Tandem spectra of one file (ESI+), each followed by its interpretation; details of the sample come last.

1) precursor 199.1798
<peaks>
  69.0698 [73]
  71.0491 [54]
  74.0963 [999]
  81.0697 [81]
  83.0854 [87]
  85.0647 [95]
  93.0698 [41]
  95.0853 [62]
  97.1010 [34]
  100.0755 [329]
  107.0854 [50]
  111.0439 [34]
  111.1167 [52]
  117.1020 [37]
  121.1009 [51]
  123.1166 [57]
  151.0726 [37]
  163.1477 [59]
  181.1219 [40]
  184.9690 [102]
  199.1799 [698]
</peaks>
C11H23N2O+; most likely C11H22N2O as [M+H]+. No structure assigned. Retention 3.0 min.
Possible structures for C11H22N2O [M+H]+ (probability): 3-cyclohexyl-1,1-diethylurea, CCN(CC)C(=O)NC1CCCCC1 (26%) | something else (74%)

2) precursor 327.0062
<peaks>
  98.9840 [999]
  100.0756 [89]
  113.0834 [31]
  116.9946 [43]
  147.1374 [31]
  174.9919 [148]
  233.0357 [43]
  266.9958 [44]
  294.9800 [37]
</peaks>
Not annotated. Retention 2.3 min.

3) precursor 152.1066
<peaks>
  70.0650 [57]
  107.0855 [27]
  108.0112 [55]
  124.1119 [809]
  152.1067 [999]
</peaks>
Composition C9H14NO+; not identified further. Retention 4.0 min.

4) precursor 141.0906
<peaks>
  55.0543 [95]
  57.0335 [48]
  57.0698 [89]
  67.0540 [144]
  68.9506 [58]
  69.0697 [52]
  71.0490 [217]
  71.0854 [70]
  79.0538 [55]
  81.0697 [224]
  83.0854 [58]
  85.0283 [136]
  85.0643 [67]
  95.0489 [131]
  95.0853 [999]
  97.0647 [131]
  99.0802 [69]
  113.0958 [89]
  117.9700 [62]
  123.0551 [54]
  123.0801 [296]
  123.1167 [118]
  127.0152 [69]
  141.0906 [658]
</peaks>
Composition C8H13O2+; not identified further. Retention 3.1 min.
Possible structures for C8H14O3 [M+H-H2O]+ (probability): 4-keto-n-caprylic acid, CCCCC(=O)CCC(=O)O (10%) | something else (90%)

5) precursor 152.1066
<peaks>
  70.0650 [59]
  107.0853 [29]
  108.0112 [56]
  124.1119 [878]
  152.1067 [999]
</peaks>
Fragment formulas: 124.1119 C8H14N+, 70.0650 C4H8N+. Composition C9H14NO+; not identified further. Retention 3.6 min.

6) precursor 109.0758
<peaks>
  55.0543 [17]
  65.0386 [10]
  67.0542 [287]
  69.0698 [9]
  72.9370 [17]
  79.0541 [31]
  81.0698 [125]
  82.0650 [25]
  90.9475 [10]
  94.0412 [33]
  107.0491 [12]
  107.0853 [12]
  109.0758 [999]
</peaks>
C6H9N2+; most likely C6H8N2 as [M+H]+. No structure assigned. Class: Diazines. Retention 2.3 min.
Possible structures for C6H8N2 [M+H]+ (probability): 2,5-dimethylpyrazine, Cc1cnc(C)cn1 (35%) | 2,6-dimethylpyrazine, Cc1cncc(C)n1 (15%) | 2,3-dimethylpyrazine, Cc1nccnc1C (7%) | something else (43%)

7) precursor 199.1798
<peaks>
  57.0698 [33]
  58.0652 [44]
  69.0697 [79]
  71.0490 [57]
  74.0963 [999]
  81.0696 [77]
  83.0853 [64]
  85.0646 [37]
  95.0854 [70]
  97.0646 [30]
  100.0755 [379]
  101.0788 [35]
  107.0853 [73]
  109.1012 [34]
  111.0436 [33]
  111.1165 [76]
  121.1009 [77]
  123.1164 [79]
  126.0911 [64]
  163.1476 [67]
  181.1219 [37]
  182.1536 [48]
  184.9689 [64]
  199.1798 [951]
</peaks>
C11H23N2O+; most likely C11H22N2O as [M+H]+. No structure assigned. Class: Organic carbonic acids and derivatives. Retention 3.4 min.
Possible structures for C11H22N2O [M+H]+ (probability): 3-cyclohexyl-1,1-diethylurea, CCN(CC)C(=O)NC1CCCCC1 (26%) | something else (74%)

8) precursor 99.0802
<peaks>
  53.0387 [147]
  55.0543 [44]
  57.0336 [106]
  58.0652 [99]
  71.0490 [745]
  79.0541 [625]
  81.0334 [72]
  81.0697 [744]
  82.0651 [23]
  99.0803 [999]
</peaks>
Composition C6H11O+; not identified further. Retention 2.3 min.

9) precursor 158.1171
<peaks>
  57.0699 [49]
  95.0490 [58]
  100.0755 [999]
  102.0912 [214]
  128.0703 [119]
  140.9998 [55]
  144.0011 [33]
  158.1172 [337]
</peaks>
Fragments: 102.0912 C5H12NO+, 100.0755 C5H10NO+. Composition C8H16NO2+; not identified further. Retention 2.0 min.

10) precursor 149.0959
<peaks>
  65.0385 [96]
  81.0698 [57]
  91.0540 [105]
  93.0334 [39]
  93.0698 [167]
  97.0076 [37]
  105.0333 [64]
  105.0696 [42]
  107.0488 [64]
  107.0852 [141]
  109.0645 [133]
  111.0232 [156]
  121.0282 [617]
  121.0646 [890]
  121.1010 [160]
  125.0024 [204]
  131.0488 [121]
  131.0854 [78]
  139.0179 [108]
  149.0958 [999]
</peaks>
Composition C10H13O+; not identified further. Retention 3.3 min.

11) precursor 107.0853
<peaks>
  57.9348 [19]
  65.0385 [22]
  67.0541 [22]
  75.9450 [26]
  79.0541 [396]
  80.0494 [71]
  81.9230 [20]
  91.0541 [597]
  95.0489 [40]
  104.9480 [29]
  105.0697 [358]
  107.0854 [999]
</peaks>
Composition C8H11+; not identified further. Retention 2.2 min.
Possible structures for C8H12O [M+H-H2O]+ (probability): 2,5-dimethylcyclohexa-2,4-dien-1-ol, CC1=CC=C(C)C(O)C1 (7%) | 1,5-dimethylcyclohexa-2,4-dien-1-ol, CC1=CC=CC(C)(O)C1 (6%) | 1,4-dimethylcyclohexa-2,4-dien-1-ol, CC1=CCC(C)(O)C=C1 (5%) | something else (82%)

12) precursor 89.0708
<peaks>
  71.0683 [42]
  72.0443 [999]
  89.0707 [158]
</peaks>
Composition C3H9N2O+; not identified further. Possibly formed in the source. Retention 3.4 min.

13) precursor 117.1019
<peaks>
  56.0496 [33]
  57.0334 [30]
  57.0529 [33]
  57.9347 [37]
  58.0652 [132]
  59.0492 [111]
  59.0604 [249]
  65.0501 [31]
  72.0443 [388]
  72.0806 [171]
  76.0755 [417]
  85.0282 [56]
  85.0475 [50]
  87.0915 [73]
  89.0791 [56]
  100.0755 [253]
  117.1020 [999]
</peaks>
Fragment formulas: 100.0755 C5H10NO+, 76.0755 C3H10NO+, 72.0443 C3H6NO+. Composition C5H13N2O+; not identified further. Retention 2.5 min.

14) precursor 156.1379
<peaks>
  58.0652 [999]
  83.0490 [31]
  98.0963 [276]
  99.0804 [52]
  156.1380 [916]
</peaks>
Main product ions: 99.0804 C6H11O+, 98.0963 C6H12N+, 58.0652 C3H8N+. Composition C9H18NO+; not identified further. Retention 2.1 min.

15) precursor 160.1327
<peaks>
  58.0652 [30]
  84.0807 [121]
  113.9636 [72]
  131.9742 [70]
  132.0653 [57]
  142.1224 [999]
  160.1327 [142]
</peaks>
Assigned ions: 142.1224 C8H16NO+, 84.0807 C5H10N+. Composition C8H18NO2+; not identified further. Retention 2.2 min.

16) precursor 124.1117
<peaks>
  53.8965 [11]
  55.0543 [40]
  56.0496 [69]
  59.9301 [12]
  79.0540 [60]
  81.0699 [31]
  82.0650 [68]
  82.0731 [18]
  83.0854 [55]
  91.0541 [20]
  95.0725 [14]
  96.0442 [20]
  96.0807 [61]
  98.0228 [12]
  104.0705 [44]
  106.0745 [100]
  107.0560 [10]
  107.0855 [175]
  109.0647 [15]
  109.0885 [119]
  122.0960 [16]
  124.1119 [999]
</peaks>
Composition C8H14N+; not identified further. Retention 3.7 min.

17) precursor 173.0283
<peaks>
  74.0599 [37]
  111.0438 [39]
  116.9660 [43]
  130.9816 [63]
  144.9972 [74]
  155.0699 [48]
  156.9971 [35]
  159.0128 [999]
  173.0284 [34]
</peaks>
Unknown. Retention 2.2 min.

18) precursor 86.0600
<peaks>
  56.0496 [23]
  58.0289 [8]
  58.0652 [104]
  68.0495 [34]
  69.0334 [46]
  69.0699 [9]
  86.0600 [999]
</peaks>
Fragment formulas: 69.0334 C4H5O+, 68.0495 C4H6N+, 58.0652 C3H8N+, 58.0289 C2H4NO+, 56.0496 C3H6N+. Composition C4H8NO+; not identified further. Retention 2.6 min.

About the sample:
Acquired on: Q Exactive HF
Material: river surface water
Method: LC-HRMS Q Exactive HF, positive mode
Extract: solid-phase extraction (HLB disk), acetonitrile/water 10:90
Setting: river, Luxembourg monitoring
Project: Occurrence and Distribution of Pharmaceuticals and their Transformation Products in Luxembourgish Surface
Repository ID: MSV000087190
